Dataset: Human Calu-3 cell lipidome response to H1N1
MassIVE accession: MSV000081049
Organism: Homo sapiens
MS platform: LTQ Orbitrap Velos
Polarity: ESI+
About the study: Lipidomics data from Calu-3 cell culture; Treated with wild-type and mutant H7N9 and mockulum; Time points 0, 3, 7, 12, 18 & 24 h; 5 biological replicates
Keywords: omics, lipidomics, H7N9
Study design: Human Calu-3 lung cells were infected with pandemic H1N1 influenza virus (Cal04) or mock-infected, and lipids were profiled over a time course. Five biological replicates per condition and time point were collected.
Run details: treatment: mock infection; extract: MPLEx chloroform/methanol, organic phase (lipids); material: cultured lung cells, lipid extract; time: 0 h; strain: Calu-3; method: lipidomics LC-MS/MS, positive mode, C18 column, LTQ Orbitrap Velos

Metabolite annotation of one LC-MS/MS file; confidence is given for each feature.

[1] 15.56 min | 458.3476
strong (>30%): 121.065 [C8H9O+] 133.086 165.091 [C10H13O2+] 209.117 [C12H17O3+] 291.231 315.180 [C16H27O6+]
medium (5-30%): 147.080 [C10H11O+] 177.112 227.127 [C12H19O4+] 247.205 [C17H27O+] 271.153 [C14H23O5+] 441.320 458.353 [C25H48NO6+ (precursor)]
weak (<5%): 93.070 [C7H9+]
Identity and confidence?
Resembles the [M+NH4]+ spectrum of MG 18:3 (m/z 370.2952); the precursor differs by +C4H8O2. So [M+NH4]+ of C25H44O6. Treat the relationship as a lead only.

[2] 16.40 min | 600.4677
strong (>30%): 133.086 [C6H13O3+]
medium (5-30%): 97.101 [C7H13+] 117.091 [C6H13O2+] 177.112 [C8H17O4+]
weak (<5%): 111.117 [C8H15+] 131.070 221.139 257.247 [C16H33O2+]
Best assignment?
[M+NH4]+ of C30H62O10: Polidocanol, CCCCCCCCCCCCOCCOCCOCCOCCOCCOCCOCCOCCOCCO, or an isomer much like it. Class: Organooxygen compounds. (p = 0.90).
Candidates for C30H62O10 [M+NH4]+, with the chance of each: Polidocanol, CCCCCCCCCCCCOCCOCCOCCOCCOCCOCCOCCOCCOCCO (0.90); none of these (0.10)

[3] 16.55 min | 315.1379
strong (>30%): 91.054 [C7H7+] 105.070 [C8H9+] 117.070 [C9H9+] 197.059 [C13H9O2+]
medium (5-30%): 129.070 [C10H9+] 187.111 199.075 [C13H11O2+] 219.080 [C16H11O+] 237.091 [C16H13O2+] 297.127 [C22H17O+] 315.138 [C22H19O2+ (precursor)]
weak (<5%): 193.064 [C14H9O+] 205.101 [C16H13+] 223.075 [C15H11O2+]
Which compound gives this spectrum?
Best ion formula, uncertain: C22H19O2+. (p = 0.61)

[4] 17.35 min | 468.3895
strong (>30%): 104.107 133.086
medium (5-30%): 177.112 184.073 195.122 [C8H19O5+] 239.149 [C10H23O6+] 257.247 [C16H33O2+] 283.175 [C12H27O7+] 451.361 [C24H51O7+]
weak (<5%): 97.101 111.117 117.091 [C6H13O2+]
Annotation?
Ion formula C24H54NO7+; adduct and structure open. Class: Organooxygen compounds. (p = 1.00)

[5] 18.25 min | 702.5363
strong (>30%): 133.086 [C6H13O3+]
medium (5-30%): 117.091 [C6H13O2+] 177.112 [C8H17O4+] 339.288 [C21H39O3+] 474.870
weak (<5%): 97.101 111.117 131.070 [C6H11O3+] 175.096 184.073 221.138 643.059
What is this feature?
Likely formula C35H72O12 ([M+NH4]+, ion C35H76NO12+). Class: Organooxygen compounds. (p = 0.96).
Candidates for C35H72O12 [M+NH4]+, with the chance of each: CCCCCCCCCCCCCOCCOCCOCCOCCOCCOCCOCCOCCOCCOCCOCCO (0.13); CC(C)CCCCCCCCCCOCCOCCOCCOCCOCCOCCOCCOCCOCCOCCOCCO (0.11); none of these (0.76)

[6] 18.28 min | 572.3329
strong (>30%): 146.982 [C2H5NaO4P+] 367.284 [C22H39O4+]
medium (5-30%): 184.073 389.266 [C22H38NaO4+] 467.253 [C23H41NaO6P+] 513.258 [C24H43NaO8P+] 572.329 [C27H52NNaO8P+ (precursor)]
weak (<5%): 104.107 [C5H14NO+] 283.263 445.271 504.344
What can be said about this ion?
Likely formula C27H52NO8P ([M+Na]+, ion C27H52NNaO8P+). Class: Glycerophospholipids. (p = 0.97).
Candidates for C27H52NO8P [M+Na]+, with the chance of each: CCCCCCCCC=CCCCCCCCC(=O)OCC(COP(=O)([O-])OCC[N+](C)(C)C)OC=O (0.10); none of these (0.90)

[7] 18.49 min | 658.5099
strong (>30%): 133.086 [C6H13O3+]
medium (5-30%): 117.091 [C6H13O2+] 146.982 177.112 [C8H17O4+]
weak (<5%): 97.101 [C7H13+] 111.117 164.920
Annotation?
Likely formula C33H68O11 ([M+NH4]+, ion C33H72NO11+). Class: Organooxygen compounds. (p = 0.94).
Candidates for C33H68O11 [M+NH4]+, with the chance of each: CC(C)CCCCCCCCCCOCCOCCOCCOCCOCCOCCOCCOCCOCCOCCO (0.24); C13-Alcohol-10-ethoxylate, CCCCCCCCCCCCCOCCOCCOCCOCCOCCOCCOCCOCCOCCOCCO (0.20); none of these (0.56)

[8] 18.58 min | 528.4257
strong (>30%): 201.112 [C10H17O4+] 283.263 [C18H35O2+] 528.425 [C30H58NO6+ (precursor)]
Identity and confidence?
The ion is best explained as C30H58NO6+.

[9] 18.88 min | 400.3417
strong (>30%): 283.263 [C18H35O2+] 311.294 [C20H39O2+] 400.343 [C23H46NO4+ (precursor)]
medium (5-30%): 144.102 [C7H14NO2+] 239.237 [C16H31O+] 300.029 301.023 341.268 [C20H37O4+] 371.066
weak (<5%): 95.086 [C7H11+] 109.101 [C8H13+] 111.044 [C6H7O2+] 257.246 [C16H33O2+] 370.071
Annotation?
Ion formula C23H46NO4+; adduct and structure open. (p = 1.00)

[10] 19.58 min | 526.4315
strong (>30%): 133.086 177.112
medium (5-30%): 106.050 117.091 [C6H13O2+] 271.263 [C17H35O2+] 283.175 [C12H27O7+] 327.201 [C14H31O8+] 341.304 509.403 [C27H57O8+]
weak (<5%): 97.101 [C7H13+] 111.117 221.138 239.148 315.289
Best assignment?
Likely formula C27H56O8 ([M+NH4]+, ion C27H60NO8+). Class: Organooxygen compounds. (p = 0.95).
Candidates for C27H56O8 [M+NH4]+, with the chance of each: CCCCCCCCCCCCCOCCOCCOCCOCCOCCOCCOCCO (0.23); CC(C)CCCCCCCCCCOCCOCCOCCOCCOCCOCCOCCO (0.15); none of these (0.62)

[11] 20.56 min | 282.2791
strong (>30%): 282.279 [C18H36NO+ (precursor)]
medium (5-30%): 95.086 [C7H11+] 200.201 [C12H26NO+] 252.268 [C17H34N+] 264.268 [C18H34N+]
weak (<5%): 93.070 [C7H9+] 97.101 [C7H13+] 107.086 [C8H11+] 109.101 [C8H13+] 111.117 [C8H15+] 114.091 [C6H12NO+] 121.101 [C9H13+] 123.117 [C9H15+] 135.117 [C10H15+]
Identity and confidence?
Ion formula C18H36NO+; adduct and structure open. (p = 1.00)

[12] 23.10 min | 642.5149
strong (>30%): 133.086 [C6H13O3+]
medium (5-30%): 97.101 [C7H13+] 111.117 [C8H15+] 117.091 [C6H13O2+] 177.112 [C8H17O4+]
weak (<5%): 221.138
Annotation?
Likely formula C33H68O10 ([M+NH4]+, ion C33H72NO10+). Class: Organooxygen compounds. (p = 0.99).
Candidates for C33H68O10 [M+NH4]+, with the chance of each: CCCCCCCCCCCCCCCOCCOCCOCCOCCOCCOCCOCCOCCOCCO (0.30); CCCCCCCCC(C)CCCCCOCCOCCOCCOCCOCCOCCOCCOCCOCCO (in silico) (0.03); none of these (0.67)

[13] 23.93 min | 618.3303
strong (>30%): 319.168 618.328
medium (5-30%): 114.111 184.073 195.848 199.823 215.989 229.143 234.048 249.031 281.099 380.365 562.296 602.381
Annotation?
Not annotated.

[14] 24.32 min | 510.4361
strong (>30%): 104.107 133.086
medium (5-30%): 97.101 [C7H13+] 111.117 [C8H15+] 117.091 [C6H13O2+] 177.112 184.073 239.148 [C10H23O6+] 283.174 [C12H27O7+]
weak (<5%): 105.110 125.000 195.122 [C8H19O5+] 299.294 493.410
Annotation?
Ion formula C27H60NO7+; adduct and structure open. (p = 0.95)

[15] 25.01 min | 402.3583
strong (>30%): 174.149 [C9H20NO2+] 269.247 [C17H33O2+] 402.358 [C23H48NO4+ (precursor)]
medium (5-30%): 156.138 [C9H18NO+] 283.263 [C18H35O2+]
weak (<5%): 384.348 [C23H46NO3+]
Annotation?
Likely formula C23H47NO4 ([M+H]+, ion C23H48NO4+). (p = 0.98)

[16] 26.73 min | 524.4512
strong (>30%): 133.086
medium (5-30%): 97.101 [C7H13+] 104.107 111.117 [C8H15+] 117.091 [C6H13O2+] 177.112 184.073 195.122 [C8H19O5+] 208.984 224.979 239.148 [C10H23O6+] 250.994 281.005 283.175 [C12H27O7+]
What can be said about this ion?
Likely formula C28H58O7 ([M+NH4]+, ion C28H62NO7+). Class: Organooxygen compounds. (p = 0.96).
Candidates for C28H58O7 [M+NH4]+, with the chance of each: CCCCCCCCCCCCCCCCOCCOCCOCCOCCOCCOCCO (0.47); none of these (0.53)

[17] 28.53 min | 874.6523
strong (>30%): 689.643 [C45H85O4+] 787.491
medium (5-30%): 590.245 592.208 776.735 788.462 814.614 815.639 830.335 831.888 838.610 [C48H87O9P+•] 856.583 857.571
weak (<5%): 816.749
What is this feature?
Level 3: PS 42:1 | C48H92NO10P | [M+H]+.

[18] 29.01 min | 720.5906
strong (>30%): 184.049
medium (5-30%): 530.507 532.733 533.622 535.438 597.523 635.502 [C35H72O7P+] 659.515 660.481 664.469 677.578 702.296 703.354
weak (<5%): 662.356
Annotation?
Ion formula C40H83NO7P+; adduct and structure open. Class: Glycerophospholipids. (p = 0.91)

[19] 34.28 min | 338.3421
strong (>30%): 95.086 [C7H11+] 97.101 [C7H13+] 100.076 [C5H10NO+] 109.101 [C8H13+] 111.117 [C8H15+] 114.091 [C6H12NO+] 121.101 [C9H13+] 128.107 [C7H14NO+] 135.117 [C10H15+] 149.132 [C11H17+] 163.148 [C12H19+] 303.304 [C22H39+] 321.315 [C22H41O+] 338.342 [C22H44NO+ (precursor)]
Best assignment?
[M+H]+ of FA 22:1 amide, C22H43NO. (p = 0.98)

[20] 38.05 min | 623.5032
strong (>30%): 91.054 [C7H7+] 93.070 [C7H9+] 95.086 [C7H11+] 105.070 [C8H9+] 107.086 [C8H11+] 109.101 [C8H13+] 117.070 [C9H9+] 119.085 [C9H11+] 123.117 [C9H15+] 131.085 [C10H11+] 133.101 [C10H13+] 145.101 [C11H13+] 184.073 [C9H12O4+•] 623.501 [C41H67O4+ (precursor)]
What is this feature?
Formula only (level 4): ion C41H67O4+; adduct uncertain.

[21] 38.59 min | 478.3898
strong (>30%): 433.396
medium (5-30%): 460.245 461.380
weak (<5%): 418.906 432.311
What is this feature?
Unassigned.

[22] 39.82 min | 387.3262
strong (>30%): 95.086 [C7H11+] 97.101 [C7H13+] 105.070 [C8H9+] 109.101 [C8H13+] 123.117 [C9H15+]
medium (5-30%): 111.117 [C8H15+] 121.065 [C8H9O+] 137.132 [C10H17+] 267.268 [C18H35O+]
weak (<5%): 103.054 125.132 151.148 [C11H19+] 249.257
Which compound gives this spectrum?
Ion formula C26H43O2+; adduct and structure open. (p = 0.99)

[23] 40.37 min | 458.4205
strong (>30%): 174.149 [C9H20NO2+] 325.310 [C21H41O2+] 458.420 [C27H56NO4+ (precursor)]
medium (5-30%): 156.138 [C9H18NO+]
weak (<5%): 440.410 [C27H54NO3+]
Best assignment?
Likely formula C27H55NO4 ([M+H]+, ion C27H56NO4+). Class: Fatty Acyls. (p = 0.94).
Candidates for C27H55NO4 [M+H]+, with the chance of each: CCCCCCCCCCCCCCCCCC(=O)OC(C)CN(CC(C)O)CC(C)O (in silico) (0.10); none of these (0.90)

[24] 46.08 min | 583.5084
strong (>30%): 93.070 [C7H9+] 95.086 [C7H11+] 121.101 [C9H13+] 279.268 [C19H35O+] 583.509 [C39H67O3+ (precursor)]
medium (5-30%): 91.054 [C7H7+] 97.065 [C6H9O+] 97.101 [C7H13+] 105.070 [C8H9+] 107.086 [C8H11+] 109.101 [C8H13+] 119.085 [C9H11+] 135.117 [C10H15+] 285.221 [C20H29O+]
Best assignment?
Best ion formula, uncertain: C39H67O3+. (p = 0.51)

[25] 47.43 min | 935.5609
strong (>30%): 283.019 [C6H13NaO9P+]
medium (5-30%): 653.549 675.531
weak (<5%): 265.008 [C6H11NaO8P+]
Annotation?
[M+Na]+ of PI 40:5, C49H85O13P. (p = 0.97)

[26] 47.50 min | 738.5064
strong (>30%): 184.073 [C5H15NO4P+] 311.258 [C19H35O3+] 597.487 [C39H65O4+] 640.443
medium (5-30%): 91.054 [C7H7+] 95.086 [C7H11+] 105.070 [C8H9+] 119.085 [C9H11+] 121.101 [C9H13+] 133.101 [C10H13+] 135.117 [C10H15+] 203.179 [C15H23+] 237.221 [C16H29O+] 330.279 [C22H36NO+]
Identity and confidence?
Ion formula C41H73NO8P+; adduct and structure open. Class: Glycerophospholipids. (p = 1.00)

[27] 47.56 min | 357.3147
strong (>30%): 91.054 [C7H7+] 105.070 [C8H9+] 107.049 [C7H7O+] 133.065 [C9H9O+] 143.085 [C11H11+]
medium (5-30%): 95.086 [C7H11+] 97.101 [C7H13+] 115.039 117.070 [C9H9+] 129.070 [C10H9+] 131.085 [C10H11+] 145.101 [C11H13+] 157.101 [C12H13+] 171.117 [C13H15+]
Identity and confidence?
Best ion formula, uncertain: C25H41O+. (p = 0.78)

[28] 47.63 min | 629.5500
strong (>30%): 95.086 [C7H11+] 109.101 [C8H13+] 121.101 [C9H13+] 629.549 [C41H73O4+ (precursor)]
medium (5-30%): 93.070 [C7H9+] 97.101 [C7H13+] 107.085 [C8H11+] 111.117 [C8H15+] 123.117 [C9H15+] 135.117 [C10H15+] 137.132 [C10H17+] 147.117 [C11H15+] 149.132 [C11H17+] 265.252 [C18H33O+]
What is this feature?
Best ion formula, uncertain: C41H73O4+.

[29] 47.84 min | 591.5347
strong (>30%): 95.086 [C7H11+] 97.101 [C7H13+] 109.101 [C8H13+] 591.533 [C38H71O4+ (precursor)]
medium (5-30%): 107.086 [C8H11+] 111.117 [C8H15+] 121.101 [C9H13+] 123.117 [C9H15+] 135.117 [C10H15+] 137.132 [C10H17+] 149.132 [C11H17+] 151.148 [C11H19+] 265.253 [C18H33O+] 279.268 [C19H35O+]
Identity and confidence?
Ion formula C38H71O4+; adduct and structure open. Class: Glycerolipids. (p = 1.00)

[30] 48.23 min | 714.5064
strong (>30%): 184.073 [C5H15NO4P+] 573.487 [C37H65O4+]
medium (5-30%): 93.070 [C7H9+] 95.086 [C7H11+] 97.101 [C7H13+] 109.101 [C8H13+] 121.101 [C9H13+] 123.117 [C9H15+] 135.117 [C10H15+] 137.132 [C10H17+] 149.132 [C11H17+] 237.221 [C16H29O+] 263.237 [C18H31O+] 306.279 [C20H36NO+]
Annotation?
Ion formula C39H73NO8P+; adduct and structure open. Class: Glycerophospholipids. (p = 0.98)

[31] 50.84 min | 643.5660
strong (>30%): 93.070 [C7H9+] 95.086 [C7H11+] 107.086 [C8H11+] 109.101 [C8H13+] 121.101 [C9H13+] 135.117 [C10H15+] 643.565 [C42H75O4+ (precursor)]
medium (5-30%): 91.054 [C7H7+] 97.101 [C7H13+] 105.070 [C8H9+] 111.117 [C8H15+] 123.117 [C9H15+] 137.132 [C10H17+] 191.179 [C14H23+]
Which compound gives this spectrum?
Best ion formula, uncertain: C42H75O4+.

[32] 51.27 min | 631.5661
strong (>30%): 95.086 [C7H11+] 109.101 [C8H13+] 631.565 [C41H75O4+ (precursor)]
medium (5-30%): 93.070 [C7H9+] 97.101 [C7H13+] 107.086 [C8H11+] 111.117 [C8H15+] 121.101 [C9H13+] 123.117 [C9H15+] 133.101 [C10H13+] 135.117 [C10H15+] 137.132 [C10H17+] 177.164 [C13H21+] 267.268 [C18H35O+]
Best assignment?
Best ion formula, uncertain: C41H75O4+.

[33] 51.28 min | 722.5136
strong (>30%): 184.073 [C5H15NO4P+] 359.258 [C23H35O3+] 364.261 [C18H39NO4P+]
medium (5-30%): 91.054 [C7H7+] 93.070 [C7H9+] 95.086 [C7H11+] 117.070 [C9H9+] 119.086 [C9H11+] 129.055 [C6H9O3+] 131.086 [C10H11+] 133.101 [C10H13+] 185.077 201.163 [C15H21+] 266.284 [C18H36N+]
Annotation?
Ion formula C41H73NO7P+; adduct and structure open. Class: Glycerophospholipids. (p = 1.00)
